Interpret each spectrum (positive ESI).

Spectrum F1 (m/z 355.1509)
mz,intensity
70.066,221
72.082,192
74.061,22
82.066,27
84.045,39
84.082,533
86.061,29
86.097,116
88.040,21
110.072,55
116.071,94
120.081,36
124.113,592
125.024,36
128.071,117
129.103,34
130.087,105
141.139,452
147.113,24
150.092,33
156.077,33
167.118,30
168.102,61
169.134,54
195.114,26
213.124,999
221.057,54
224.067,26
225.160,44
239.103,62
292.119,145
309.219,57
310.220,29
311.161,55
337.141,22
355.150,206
Tentative composition C16H23N2O7+. Another ion of the same compound would help confirm this. Retention 613 s.
Annotated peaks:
- m/z 70.066 C4H8N+
- m/z 72.082 C4H10N+
- m/z 84.082 C5H10N+
- m/z 86.097 C5H12N+
- m/z 116.071 C5H10NO2+
- m/z 124.113 C8H14N+
- m/z 128.071 C6H10NO2+
- m/z 130.087 C6H12NO2+
- m/z 141.139 C8H17N2+
- m/z 168.102 C9H14NO2+
- m/z 169.134 C9H17N2O+
- m/z 213.124 C10H17N2O3+
- m/z 221.057 C10H9N2O4+
- m/z 225.160 C12H21N2O2+
- m/z 239.103 C11H15N2O4+
- m/z 292.119 C15H18NO5+
- m/z 311.161 C15H23N2O5+
- m/z 355.150 C16H23N2O7+ precursor

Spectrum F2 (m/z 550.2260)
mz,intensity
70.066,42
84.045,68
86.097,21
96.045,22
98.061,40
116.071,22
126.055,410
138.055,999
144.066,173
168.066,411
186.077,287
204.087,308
Composition C22H36N3O13+; not identified further. Retention 610 s.
Annotated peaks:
- m/z 70.066 C4H8N+
- m/z 84.045 C4H6NO+
- m/z 126.055 C6H8NO2+
- m/z 138.055 C7H8NO2+
- m/z 144.066 C6H10NO3+
- m/z 168.066 C8H10NO3+
- m/z 186.077 C8H12NO4+
- m/z 204.087 C8H14NO5+
Chance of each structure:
- (NAG)(NAM)-A, CC(=O)NC1C(OC2C(CO)OC(O)C(NC(C)=O)C2OC(C)C(=O)NC(C)C(=O)O)OC(CO)C(O)C1O as [M+H-H2O]+: 30%
- (NAG)(anNAM)-A, CC(=O)NC1C(OC2C3COC(O3)C(NC(C)=O)C2OC(C)C(=O)NC(C)C(=O)O)OC(CO)C(O)C1O as [M+H]+: 10%
- something else: 60%

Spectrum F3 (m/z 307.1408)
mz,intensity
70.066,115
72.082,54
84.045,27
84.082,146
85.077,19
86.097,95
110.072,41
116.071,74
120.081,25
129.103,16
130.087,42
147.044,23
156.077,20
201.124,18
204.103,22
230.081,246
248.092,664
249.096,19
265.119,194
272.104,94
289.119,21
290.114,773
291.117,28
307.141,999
Best formula C14H18N4O4 as [M+H]+; not identified further. Retention 603 s.
Annotated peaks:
- m/z 70.066 C4H8N+
- m/z 72.082 C4H10N+
- m/z 84.082 C5H10N+
- m/z 86.097 C5H12N+
- m/z 110.072 C5H8N3+
- m/z 116.071 C5H10NO2+
- m/z 130.087 C6H12NO2+
- m/z 248.092 C13H14NO4+
- m/z 265.119 C13H17N2O4+
- m/z 272.104 C14H14N3O3+
- m/z 290.114 C14H16N3O4+
- m/z 307.141 C14H19N4O4+ precursor

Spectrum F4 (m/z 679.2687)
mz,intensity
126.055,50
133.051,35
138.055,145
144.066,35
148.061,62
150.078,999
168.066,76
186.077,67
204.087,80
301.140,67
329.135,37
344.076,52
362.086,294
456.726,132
Likely formula C27H42N4O16 ([M+H]+, ion C27H43N4O16+). Class: Carboxylic acids and derivatives. Retention 611 s.
Annotated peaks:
- m/z 126.055 C6H8NO2+
- m/z 138.055 C7H8NO2+
- m/z 148.061 C5H10NO4+
- m/z 150.078 C5H12NO4+
- m/z 168.066 C8H10NO3+
- m/z 186.077 C8H12NO4+
- m/z 204.087 C8H14NO5+
- m/z 301.140 C13H21N2O6+

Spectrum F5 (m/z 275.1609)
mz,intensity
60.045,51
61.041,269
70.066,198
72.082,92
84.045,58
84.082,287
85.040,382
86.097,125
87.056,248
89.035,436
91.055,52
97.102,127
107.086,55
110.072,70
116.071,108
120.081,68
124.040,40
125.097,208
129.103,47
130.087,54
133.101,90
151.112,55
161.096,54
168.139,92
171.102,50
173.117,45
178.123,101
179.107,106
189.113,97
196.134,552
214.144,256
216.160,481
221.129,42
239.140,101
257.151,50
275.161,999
Tentative composition C12H23N2O5+. Retention 615 s.
Annotated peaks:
- m/z 60.045 C2H6NO+
- m/z 70.066 C4H8N+
- m/z 72.082 C4H10N+
- m/z 84.045 C4H6NO+
- m/z 84.082 C5H10N+
- m/z 85.040 C3H5N2O+
- m/z 86.097 C5H12N+
- m/z 87.056 C3H7N2O+
- m/z 89.035 C2H5N2O2+
- m/z 91.055 C7H7+
- m/z 97.102 C7H13+
- m/z 107.086 C8H11+
- m/z 116.071 C5H10NO2+
- m/z 120.081 C8H10N+
- m/z 124.040 C6H6NO2+
- m/z 125.097 C8H13O+
- m/z 129.103 C6H13N2O+
- m/z 130.087 C6H12NO2+
- m/z 133.101 C10H13+
- m/z 151.112 C10H15O+
- m/z 161.096 C11H13O+
- m/z 168.139 C10H18NO+
- m/z 171.102 C9H15O3+
- m/z 173.117 C9H17O3+
- m/z 178.123 C11H16NO+
- m/z 179.107 C11H15O2+
- m/z 189.113 C9H17O4+
- m/z 196.134 C11H18NO2+
- m/z 214.144 C11H20NO3+
- m/z 216.160 C11H22NO3+
- m/z 221.129 C12H17N2O2+
- m/z 239.140 C12H19N2O3+
- m/z 257.151 C12H21N2O4+
- m/z 275.161 C12H23N2O5+ precursor

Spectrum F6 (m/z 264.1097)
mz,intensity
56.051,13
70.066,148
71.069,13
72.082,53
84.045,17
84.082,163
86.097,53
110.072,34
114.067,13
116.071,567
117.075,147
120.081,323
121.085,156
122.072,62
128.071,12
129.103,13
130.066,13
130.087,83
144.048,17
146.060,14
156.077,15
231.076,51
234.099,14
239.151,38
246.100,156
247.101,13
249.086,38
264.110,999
Formula C11H13N5O3 ([M+H]+), rings plus double bonds: 8. No structure assigned. Retention 604 s.
Annotated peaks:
- m/z 70.066 C4H8N+
- m/z 72.082 C4H10N+
- m/z 84.082 C5H10N+
- m/z 110.072 C5H8N3+
- m/z 116.071 C5H10NO2+
- m/z 120.081 C8H10N+
- m/z 122.072 C6H8N3+
- m/z 246.100 C11H12N5O2+
- m/z 264.110 C11H14N5O3+ precursor

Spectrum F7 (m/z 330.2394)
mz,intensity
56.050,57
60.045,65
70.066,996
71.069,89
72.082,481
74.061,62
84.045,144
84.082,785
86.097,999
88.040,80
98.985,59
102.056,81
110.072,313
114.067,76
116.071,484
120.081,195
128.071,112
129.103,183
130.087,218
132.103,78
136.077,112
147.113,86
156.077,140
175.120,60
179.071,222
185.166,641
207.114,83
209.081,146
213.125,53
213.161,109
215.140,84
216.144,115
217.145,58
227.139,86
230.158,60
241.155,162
Composition C16H32N3O4+; not identified further. Another ion of the same compound would help confirm this. Retention 609 s.
Annotated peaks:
- m/z 56.050 C3H6N+
- m/z 60.045 C2H6NO+
- m/z 70.066 C4H8N+
- m/z 72.082 C4H10N+
- m/z 74.061 C3H8NO+
- m/z 84.045 C4H6NO+
- m/z 84.082 C5H10N+
- m/z 86.097 C5H12N+
- m/z 88.040 C3H6NO2+
- m/z 102.056 C4H8NO2+
- m/z 110.072 C5H8N3+
- m/z 114.067 C4H8N3O+
- m/z 116.071 C5H10NO2+
- m/z 120.081 C8H10N+
- m/z 128.071 C6H10NO2+
- m/z 129.103 C6H13N2O+
- m/z 130.087 C6H12NO2+
- m/z 132.103 C6H14NO2+
- m/z 136.077 C8H10NO+
- m/z 147.113 C6H15N2O2+
- m/z 156.077 C6H10N3O2+
- m/z 179.071 C10H11O3+
- m/z 185.166 C10H21N2O+
- m/z 213.125 C10H17N2O3+
- m/z 213.161 C11H21N2O2+
- m/z 215.140 C10H19N2O3+
- m/z 217.145 C11H21O4+
- m/z 227.139 C11H19N2O3+
- m/z 241.155 C12H21N2O3+

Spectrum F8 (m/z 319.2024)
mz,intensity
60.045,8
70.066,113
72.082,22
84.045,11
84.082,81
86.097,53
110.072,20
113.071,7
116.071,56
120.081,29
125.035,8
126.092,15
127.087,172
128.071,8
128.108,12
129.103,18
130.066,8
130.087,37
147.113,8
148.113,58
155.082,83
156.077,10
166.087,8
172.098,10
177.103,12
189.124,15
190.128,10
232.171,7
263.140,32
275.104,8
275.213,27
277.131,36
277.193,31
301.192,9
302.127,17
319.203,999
Ion C18H27N2O3+; neutral C18H26N2O3, RDBE 7; structure open. Retention 613 s.
Annotated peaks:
- m/z 60.045 C2H6NO+
- m/z 70.066 C4H8N+
- m/z 72.082 C4H10N+
- m/z 84.045 C4H6NO+
- m/z 84.082 C5H10N+
- m/z 86.097 C5H12N+
- m/z 113.071 C5H9N2O+
- m/z 116.071 C5H10NO2+
- m/z 120.081 C8H10N+
- m/z 125.035 C5H5N2O2+
- m/z 126.092 C7H12NO+
- m/z 127.087 C6H11N2O+
- m/z 128.071 C6H10NO2+
- m/z 128.108 C7H14NO+
- m/z 129.103 C6H13N2O+
- m/z 130.066 C9H8N+
- m/z 130.087 C6H12NO2+
- m/z 147.113 C6H15N2O2+
- m/z 148.113 C10H14N+
- m/z 155.082 C7H11N2O2+
- m/z 166.087 C9H12NO2+
- m/z 172.098 C8H14NO3+
- m/z 177.103 C10H13N2O+
- m/z 189.124 C8H17N2O3+
- m/z 232.171 C15H22NO+
- m/z 263.140 C14H19N2O3+
- m/z 275.213 C17H27N2O+
- m/z 277.193 C16H25N2O2+
- m/z 301.192 C18H25N2O2+
- m/z 319.203 C18H27N2O3+ precursor

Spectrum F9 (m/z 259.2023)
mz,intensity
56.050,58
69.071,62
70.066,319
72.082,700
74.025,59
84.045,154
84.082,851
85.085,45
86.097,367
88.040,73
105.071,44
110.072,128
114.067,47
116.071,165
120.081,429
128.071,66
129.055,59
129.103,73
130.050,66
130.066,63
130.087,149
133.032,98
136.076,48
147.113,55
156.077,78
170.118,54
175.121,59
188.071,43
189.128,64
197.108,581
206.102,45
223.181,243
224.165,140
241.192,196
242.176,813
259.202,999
Likely formula C13H26N2O3 ([M+H]+, ion C13H27N2O3+). Retention 603 s.
Annotated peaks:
- m/z 56.050 C3H6N+
- m/z 69.071 C5H9+
- m/z 70.066 C4H8N+
- m/z 72.082 C4H10N+
- m/z 74.025 C2H4NO2+
- m/z 84.045 C4H6NO+
- m/z 84.082 C5H10N+
- m/z 86.097 C5H12N+
- m/z 88.040 C3H6NO2+
- m/z 105.071 C8H9+
- m/z 116.071 C5H10NO2+
- m/z 120.081 C8H10N+
- m/z 128.071 C6H10NO2+
- m/z 129.055 C6H9O3+
- m/z 129.103 C6H13N2O+
- m/z 130.050 C5H8NO3+
- m/z 130.066 C9H8N+
- m/z 130.087 C6H12NO2+
- m/z 136.076 C8H10NO+
- m/z 147.113 C6H15N2O2+
- m/z 170.118 C9H16NO2+
- m/z 223.181 C13H23N2O+
- m/z 224.165 C13H22NO2+
- m/z 241.192 C13H25N2O2+
- m/z 242.176 C13H24NO3+
- m/z 259.202 C13H27N2O3+ precursor
Chance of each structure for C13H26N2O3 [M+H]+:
- NCCCCNC(=O)CCCCCCCC(=O)O (in silico): 15%
- something else: 85%

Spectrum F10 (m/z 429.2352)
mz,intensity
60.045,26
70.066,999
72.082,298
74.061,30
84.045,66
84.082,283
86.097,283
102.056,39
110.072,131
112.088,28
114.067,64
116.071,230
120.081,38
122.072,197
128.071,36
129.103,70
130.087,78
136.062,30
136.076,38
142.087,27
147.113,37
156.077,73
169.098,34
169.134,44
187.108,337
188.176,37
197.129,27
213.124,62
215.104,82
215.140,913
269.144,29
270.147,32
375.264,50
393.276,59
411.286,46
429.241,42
Likely formula C19H32N4O7 ([M+H]+, ion C19H33N4O7+). Retention 614 s.
Annotated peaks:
- m/z 70.066 C4H8N+
- m/z 72.082 C4H10N+
- m/z 84.045 C4H6NO+
- m/z 84.082 C5H10N+
- m/z 86.097 C5H12N+
- m/z 110.072 C5H8N3+
- m/z 114.067 C4H8N3O+
- m/z 116.071 C5H10NO2+
- m/z 122.072 C6H8N3+
- m/z 129.103 C6H13N2O+
- m/z 130.087 C6H12NO2+
- m/z 156.077 C6H10N3O2+
- m/z 169.134 C9H17N2O+
- m/z 187.108 C8H15N2O3+
- m/z 213.124 C10H17N2O3+
- m/z 215.104 C9H15N2O4+
- m/z 215.140 C10H19N2O3+
- m/z 429.241 C19H33N4O7+ precursor

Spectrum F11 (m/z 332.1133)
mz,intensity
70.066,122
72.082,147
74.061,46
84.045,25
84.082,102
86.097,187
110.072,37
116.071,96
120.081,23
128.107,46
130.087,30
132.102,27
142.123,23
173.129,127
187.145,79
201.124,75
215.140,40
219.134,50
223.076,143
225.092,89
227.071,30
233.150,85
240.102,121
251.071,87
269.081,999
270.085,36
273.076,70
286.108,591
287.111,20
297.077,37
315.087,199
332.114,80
Composition C17H18NO6+; not identified further. Retention 605 s.
Annotated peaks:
- m/z 70.066 C4H8N+
- m/z 72.082 C4H10N+
- m/z 74.061 C3H8NO+
- m/z 84.082 C5H10N+
- m/z 86.097 C5H12N+
- m/z 116.071 C5H10NO2+
- m/z 223.076 C15H11O2+
- m/z 225.092 C15H13O2+
- m/z 240.102 C15H14NO2+
- m/z 251.071 C16H11O3+
- m/z 269.081 C16H13O4+
- m/z 273.076 C15H13O5+
- m/z 286.108 C16H16NO4+
- m/z 315.087 C17H15O6+
- m/z 332.114 C17H18NO6+ precursor

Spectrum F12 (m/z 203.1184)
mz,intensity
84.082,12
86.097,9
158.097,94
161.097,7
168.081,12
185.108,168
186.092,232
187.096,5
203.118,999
Composition C12H15N2O+; not identified further. Retention 613 s.
Annotated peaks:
- m/z 84.082 C5H10N+
- m/z 158.097 C11H12N+
- m/z 168.081 C12H10N+
- m/z 185.108 C12H13N2+
- m/z 186.092 C12H12NO+
- m/z 203.118 C12H15N2O+ precursor

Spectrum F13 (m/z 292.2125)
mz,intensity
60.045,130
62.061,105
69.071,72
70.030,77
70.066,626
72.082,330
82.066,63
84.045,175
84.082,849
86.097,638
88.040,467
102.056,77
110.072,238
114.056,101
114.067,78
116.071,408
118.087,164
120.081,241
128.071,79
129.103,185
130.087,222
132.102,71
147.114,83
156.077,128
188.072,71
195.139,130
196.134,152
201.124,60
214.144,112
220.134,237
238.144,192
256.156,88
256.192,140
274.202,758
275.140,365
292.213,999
Likely formula C14H29NO5 ([M+H]+, ion C14H30NO5+). Retention 605 s.
Annotated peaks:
- m/z 60.045 C2H6NO+
- m/z 62.061 C2H8NO+
- m/z 69.071 C5H9+
- m/z 70.030 C3H4NO+
- m/z 70.066 C4H8N+
- m/z 72.082 C4H10N+
- m/z 82.066 C5H8N+
- m/z 84.045 C4H6NO+
- m/z 84.082 C5H10N+
- m/z 86.097 C5H12N+
- m/z 88.040 C3H6NO2+
- m/z 102.056 C4H8NO2+
- m/z 114.056 C5H8NO2+
- m/z 116.071 C5H10NO2+
- m/z 118.087 C5H12NO2+
- m/z 120.081 C8H10N+
- m/z 128.071 C6H10NO2+
- m/z 130.087 C6H12NO2+
- m/z 132.102 C6H14NO2+
- m/z 195.139 C12H19O2+
- m/z 196.134 C11H18NO2+
- m/z 214.144 C11H20NO3+
- m/z 256.192 C14H26NO3+
- m/z 274.202 C14H28NO4+
- m/z 292.213 C14H30NO5+ precursor

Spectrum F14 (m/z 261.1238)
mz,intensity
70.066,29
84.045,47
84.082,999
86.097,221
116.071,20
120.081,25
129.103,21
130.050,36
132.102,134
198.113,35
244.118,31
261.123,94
Composition C14H17N2O3+; not identified further. Retention 602 s.
Annotated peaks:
- m/z 84.045 C4H6NO+
- m/z 84.082 C5H10N+
- m/z 86.097 C5H12N+
- m/z 261.123 C14H17N2O3+ precursor

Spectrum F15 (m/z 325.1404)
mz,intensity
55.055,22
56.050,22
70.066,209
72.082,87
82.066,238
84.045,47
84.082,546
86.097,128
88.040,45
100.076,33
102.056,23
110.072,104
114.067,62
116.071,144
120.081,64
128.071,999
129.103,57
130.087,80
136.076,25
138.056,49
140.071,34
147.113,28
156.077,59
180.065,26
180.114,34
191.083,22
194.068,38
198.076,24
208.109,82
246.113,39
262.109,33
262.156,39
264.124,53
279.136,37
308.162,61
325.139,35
Likely formula C15H20N2O6 ([M+H]+, ion C15H21N2O6+). Retention 610 s.
Annotated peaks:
- m/z 70.066 C4H8N+
- m/z 72.082 C4H10N+
- m/z 82.066 C5H8N+
- m/z 84.045 C4H6NO+
- m/z 84.082 C5H10N+
- m/z 86.097 C5H12N+
- m/z 88.040 C3H6NO2+
- m/z 116.071 C5H10NO2+
- m/z 120.081 C8H10N+
- m/z 128.071 C6H10NO2+
- m/z 129.103 C6H13N2O+
- m/z 130.087 C6H12NO2+
- m/z 138.056 C7H8NO2+
- m/z 264.124 C14H18NO4+
- m/z 325.139 C15H21N2O6+ precursor

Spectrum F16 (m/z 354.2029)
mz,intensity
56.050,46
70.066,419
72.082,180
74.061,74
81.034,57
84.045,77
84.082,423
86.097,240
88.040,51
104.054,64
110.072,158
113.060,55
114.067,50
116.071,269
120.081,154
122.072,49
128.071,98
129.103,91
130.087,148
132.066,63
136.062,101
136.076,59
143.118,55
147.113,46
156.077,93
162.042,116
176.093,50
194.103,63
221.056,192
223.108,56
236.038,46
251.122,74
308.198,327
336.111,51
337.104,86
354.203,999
Tentative composition C17H28N3O5+. Another ion of the same compound would help confirm this. Retention 607 s.
Annotated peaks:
- m/z 56.050 C3H6N+
- m/z 70.066 C4H8N+
- m/z 72.082 C4H10N+
- m/z 74.061 C3H8NO+
- m/z 81.034 C5H5O+
- m/z 84.045 C4H6NO+
- m/z 84.082 C5H10N+
- m/z 86.097 C5H12N+
- m/z 88.040 C3H6NO2+
- m/z 110.072 C5H8N3+
- m/z 113.060 C6H9O2+
- m/z 114.067 C4H8N3O+
- m/z 116.071 C5H10NO2+
- m/z 120.081 C8H10N+
- m/z 122.072 C6H8N3+
- m/z 128.071 C6H10NO2+
- m/z 129.103 C6H13N2O+
- m/z 130.087 C6H12NO2+
- m/z 132.066 C5H10NO3+
- m/z 136.076 C8H10NO+
- m/z 143.118 C7H15N2O+
- m/z 147.113 C6H15N2O2+
- m/z 156.077 C6H10N3O2+
- m/z 176.093 C7H14NO4+
- m/z 194.103 C7H16NO5+
- m/z 223.108 C11H15N2O3+
- m/z 308.198 C16H26N3O3+
- m/z 354.203 C17H28N3O5+ precursor

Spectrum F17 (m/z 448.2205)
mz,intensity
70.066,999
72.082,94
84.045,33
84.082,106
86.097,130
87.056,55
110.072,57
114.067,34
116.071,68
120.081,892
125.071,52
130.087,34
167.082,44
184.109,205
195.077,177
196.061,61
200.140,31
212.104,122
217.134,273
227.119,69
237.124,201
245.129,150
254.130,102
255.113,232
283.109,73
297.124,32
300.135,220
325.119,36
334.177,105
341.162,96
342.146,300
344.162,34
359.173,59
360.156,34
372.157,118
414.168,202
Likely formula C21H29N5O6 ([M+H]+, ion C21H30N5O6+). Retention 610 s.
Annotated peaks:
- m/z 70.066 C4H8N+
- m/z 72.082 C4H10N+
- m/z 84.082 C5H10N+
- m/z 86.097 C5H12N+
- m/z 87.056 C3H7N2O+
- m/z 110.072 C5H8N3+
- m/z 116.071 C5H10NO2+
- m/z 120.081 C8H10N+
- m/z 125.071 C6H9N2O+
- m/z 167.082 C8H11N2O2+
- m/z 184.109 C8H14N3O2+
- m/z 195.077 C9H11N2O3+
- m/z 196.061 C9H10NO4+
- m/z 212.104 C9H14N3O3+
- m/z 217.134 C13H17N2O+
- m/z 227.119 C14H15N2O+
- m/z 237.124 C12H17N2O3+
- m/z 245.129 C14H17N2O2+
- m/z 254.130 C15H16N3O+
- m/z 255.113 C15H15N2O2+
- m/z 283.109 C16H15N2O3+
- m/z 300.135 C16H18N3O3+
- m/z 334.177 C17H24N3O4+
- m/z 341.162 C18H21N4O3+
- m/z 342.146 C18H20N3O4+
- m/z 359.173 C18H23N4O4+
- m/z 372.157 C19H22N3O5+
Chance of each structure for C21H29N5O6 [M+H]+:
- CC(NC(=O)C(Cc1ccccc1)NC(=O)C1CCCN1C(=O)C(N)CC(N)=O)C(=O)O (in silico): 14%
- something else: 86%

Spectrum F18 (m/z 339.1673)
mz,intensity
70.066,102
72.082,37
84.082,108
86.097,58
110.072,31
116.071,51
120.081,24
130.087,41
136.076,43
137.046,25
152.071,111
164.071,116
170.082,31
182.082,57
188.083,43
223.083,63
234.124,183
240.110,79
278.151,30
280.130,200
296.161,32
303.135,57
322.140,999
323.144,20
Composition C15H23N4O5+; not identified further. Retention 609 s.
Annotated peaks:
- m/z 70.066 C4H8N+
- m/z 84.082 C5H10N+
- m/z 86.097 C5H12N+
- m/z 116.071 C5H10NO2+
- m/z 130.087 C6H12NO2+
- m/z 136.076 C8H10NO+
- m/z 152.071 C8H10NO2+
- m/z 164.071 C9H10NO2+
- m/z 182.082 C9H12NO3+
- m/z 188.083 C10H10N3O+
- m/z 223.083 C9H11N4O3+
- m/z 234.124 C12H16N3O2+
- m/z 280.130 C13H18N3O4+
- m/z 322.140 C15H20N3O5+

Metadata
Species: Mus musculus
Mass spectrometer: Q-Exactive
Study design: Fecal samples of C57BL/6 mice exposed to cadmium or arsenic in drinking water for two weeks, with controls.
Time: 2 weeks exposure
Medium: drinking water
Method: nanoLC Q-Exactive positive DDA
Strain: C57BL/6
Material: feces
Project: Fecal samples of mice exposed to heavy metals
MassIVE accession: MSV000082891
